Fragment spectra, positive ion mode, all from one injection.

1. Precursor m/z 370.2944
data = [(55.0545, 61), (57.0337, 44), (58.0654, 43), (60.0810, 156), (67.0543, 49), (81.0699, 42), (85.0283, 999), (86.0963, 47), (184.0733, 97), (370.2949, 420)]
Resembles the [M+H]+ spectrum of CAR 12:0 (m/z 344.2795); the precursor differs by +C2H2. (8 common, 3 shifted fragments) So [M+H]+ of C21H39NO4. Suggests C2H2 more (two carbons and a double bond). The formula is firmer than the structure. tR 745 s.
Annotated peaks: m/z 370.2949 C21H40NO4+ precursor; m/z 86.0963 C5H12N+; m/z 85.0283 C4H5O2+; m/z 81.0699 C6H9+; m/z 67.0543 C5H7+; m/z 60.0810 C3H10N+; m/z 58.0654 C3H8N+; m/z 57.0337 C3H5O+; m/z 55.0545 C4H7+

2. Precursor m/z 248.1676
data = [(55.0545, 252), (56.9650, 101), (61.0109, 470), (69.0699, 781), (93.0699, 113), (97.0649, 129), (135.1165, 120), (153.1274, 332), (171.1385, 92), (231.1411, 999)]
Ion formula C12H26NO2S+; adduct and structure open. Estimated probability 0.98. tR 521 s.
Annotated peaks: m/z 231.1411 C12H23O2S+; m/z 171.1385 C10H19O2+; m/z 153.1274 C10H17O+; m/z 135.1165 C10H15+; m/z 97.0649 C6H9O+; m/z 93.0699 C7H9+; m/z 69.0699 C5H9+; m/z 61.0109 C2H5S+; m/z 55.0545 C4H7+

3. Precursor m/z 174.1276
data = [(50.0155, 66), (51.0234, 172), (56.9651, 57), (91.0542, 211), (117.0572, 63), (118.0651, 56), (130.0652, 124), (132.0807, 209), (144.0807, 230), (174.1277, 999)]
Likely formula C12H15N ([M+H]+, ion C12H16N+). Estimated probability 0.70. tR 666 s.
Ranked candidates for C12H15N [M+H]+: 0.22 2,2,4-Trimethyl-1,2-dihydroquinoline, CC1=CC(C)(C)Nc2ccccc21; 0.78 something else
Annotated peaks: m/z 174.1277 C12H16N+ precursor; m/z 144.0807 C10H10N+; m/z 132.0807 C9H10N+; m/z 130.0652 C9H8N+; m/z 118.0651 C8H8N+; m/z 117.0572 C8H7N+•; m/z 91.0542 C7H7+; m/z 51.0234 C4H3+; m/z 50.0155 C4H2+•

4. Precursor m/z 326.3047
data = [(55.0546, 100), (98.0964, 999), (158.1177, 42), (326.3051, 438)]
Likely formula C20H39NO2 ([M+H]+, ion C20H40NO2+). Estimated probability 0.98. tR 855 s.
Ranked candidates for C20H39NO2 [M+H]+: 0.45 dodecyl 3-piperidin-1-ylpropanoate, CCCCCCCCCCCCOC(=O)CCN1CCCCC1; 0.55 something else
Annotated peaks: m/z 326.3051 C20H40NO2+ precursor; m/z 158.1177 C8H16NO2+; m/z 98.0964 C6H12N+; m/z 55.0546 C4H7+

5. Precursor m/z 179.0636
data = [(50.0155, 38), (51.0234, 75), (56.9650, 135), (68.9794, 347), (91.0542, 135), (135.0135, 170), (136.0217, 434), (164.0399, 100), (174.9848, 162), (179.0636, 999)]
Best ion formula, uncertain: C9H11N2S+. Estimated probability 0.82. tR 399 s.
Ranked candidates for C9H10N2S [M+H]+: 0.48 N,N-dimethyl-1,3-benzothiazol-2-amine, CN(C)c1nc2ccccc2s1; 0.52 something else
Annotated peaks: m/z 179.0636 C9H11N2S+ precursor; m/z 164.0399 C8H8N2S+•; m/z 136.0217 C7H6NS+; m/z 135.0135 C7H5NS+•; m/z 91.0542 C7H7+; m/z 68.9794 C3HS+; m/z 51.0234 C4H3+

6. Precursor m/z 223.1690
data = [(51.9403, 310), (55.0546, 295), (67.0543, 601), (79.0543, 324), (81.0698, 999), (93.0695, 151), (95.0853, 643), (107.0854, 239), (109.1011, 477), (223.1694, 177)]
Ion formula C14H23O2+; adduct and structure open. Estimated probability 1.00. tR 615 s.
Annotated peaks: m/z 223.1694 C14H23O2+ precursor; m/z 109.1011 C8H13+; m/z 107.0854 C8H11+; m/z 95.0853 C7H11+; m/z 93.0695 C7H9+; m/z 81.0698 C6H9+; m/z 79.0543 C6H7+; m/z 67.0543 C5H7+; m/z 55.0546 C4H7+

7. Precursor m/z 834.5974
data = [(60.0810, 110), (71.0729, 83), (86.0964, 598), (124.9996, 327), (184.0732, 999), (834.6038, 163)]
Lipid PC 40:6 (C48H84NO8P, [M+H]+); chains and positions are not fixed. Estimated probability 0.97. tR 861 s.
Annotated peaks: m/z 834.6038 C48H85NO8P+ precursor; m/z 184.0732 C5H15NO4P+; m/z 124.9996 C2H6O4P+; m/z 86.0964 C5H12N+; m/z 60.0810 C3H10N+

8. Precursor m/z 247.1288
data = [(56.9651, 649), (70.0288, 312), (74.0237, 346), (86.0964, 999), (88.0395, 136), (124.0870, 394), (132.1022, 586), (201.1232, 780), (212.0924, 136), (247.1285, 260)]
Likely formula C10H18N2O5 ([M+H]+, ion C10H19N2O5+). Estimated probability 0.94. tR 259 s.
Ranked candidates for C10H18N2O5 [M+H]+: 0.43 beta-Aspartylleucine, CC(C)CC(NC(=O)CC(N)C(=O)O)C(=O)O; 0.03 Asp-Ile, CCC(C)C(NC(=O)C(N)CC(=O)O)C(=O)O; 0.54 something else
Annotated peaks: m/z 247.1285 C10H19N2O5+ precursor; m/z 212.0924 C10H14NO4+; m/z 201.1232 C9H17N2O3+; m/z 132.1022 C6H14NO2+; m/z 88.0395 C3H6NO2+; m/z 86.0964 C5H12N+; m/z 74.0237 C2H4NO2+; m/z 70.0288 C3H4NO+

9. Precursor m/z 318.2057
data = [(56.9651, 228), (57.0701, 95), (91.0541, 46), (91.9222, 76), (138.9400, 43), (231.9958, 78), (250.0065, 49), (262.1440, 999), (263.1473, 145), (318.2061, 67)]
Ion formula C19H28NO3+; adduct and structure open. Estimated probability 0.94. tR 772 s.
Annotated peaks: m/z 318.2061 C19H28NO3+ precursor; m/z 262.1440 C15H20NO3+; m/z 91.0541 C7H7+; m/z 57.0701 C4H9+

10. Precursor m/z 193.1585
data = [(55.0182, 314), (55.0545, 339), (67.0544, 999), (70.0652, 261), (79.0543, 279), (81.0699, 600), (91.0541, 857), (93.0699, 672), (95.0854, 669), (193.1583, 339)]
The ion is best explained as C13H21O+. tR 920 s.
Annotated peaks: m/z 193.1583 C13H21O+ precursor; m/z 95.0854 C7H11+; m/z 93.0699 C7H9+; m/z 91.0541 C7H7+; m/z 81.0699 C6H9+; m/z 79.0543 C6H7+; m/z 67.0544 C5H7+; m/z 55.0545 C4H7+; m/z 55.0182 C3H3O+

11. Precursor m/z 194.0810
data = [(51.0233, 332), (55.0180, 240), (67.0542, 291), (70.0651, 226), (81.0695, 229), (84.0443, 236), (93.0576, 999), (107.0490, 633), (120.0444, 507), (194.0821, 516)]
Likely formula C10H11NO3 ([M+H]+, ion C10H12NO3+). Estimated probability 0.83. tR 437 s.
Ranked candidates for C10H11NO3 [M+H]+: 0.21 methyl 4-acetamidobenzoate, COC(=O)c1ccc(NC(C)=O)cc1; 0.79 something else
Annotated peaks: m/z 194.0821 C10H12NO3+ precursor; m/z 120.0444 C7H6NO+; m/z 107.0490 C7H7O+; m/z 93.0576 C6H7N+•; m/z 84.0443 C4H6NO+; m/z 81.0695 C6H9+; m/z 70.0651 C4H8N+; m/z 67.0542 C5H7+; m/z 55.0180 C3H3O+; m/z 51.0233 C4H3+

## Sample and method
Sample origin: Homo sapiens
Instrument: Q Exactive
This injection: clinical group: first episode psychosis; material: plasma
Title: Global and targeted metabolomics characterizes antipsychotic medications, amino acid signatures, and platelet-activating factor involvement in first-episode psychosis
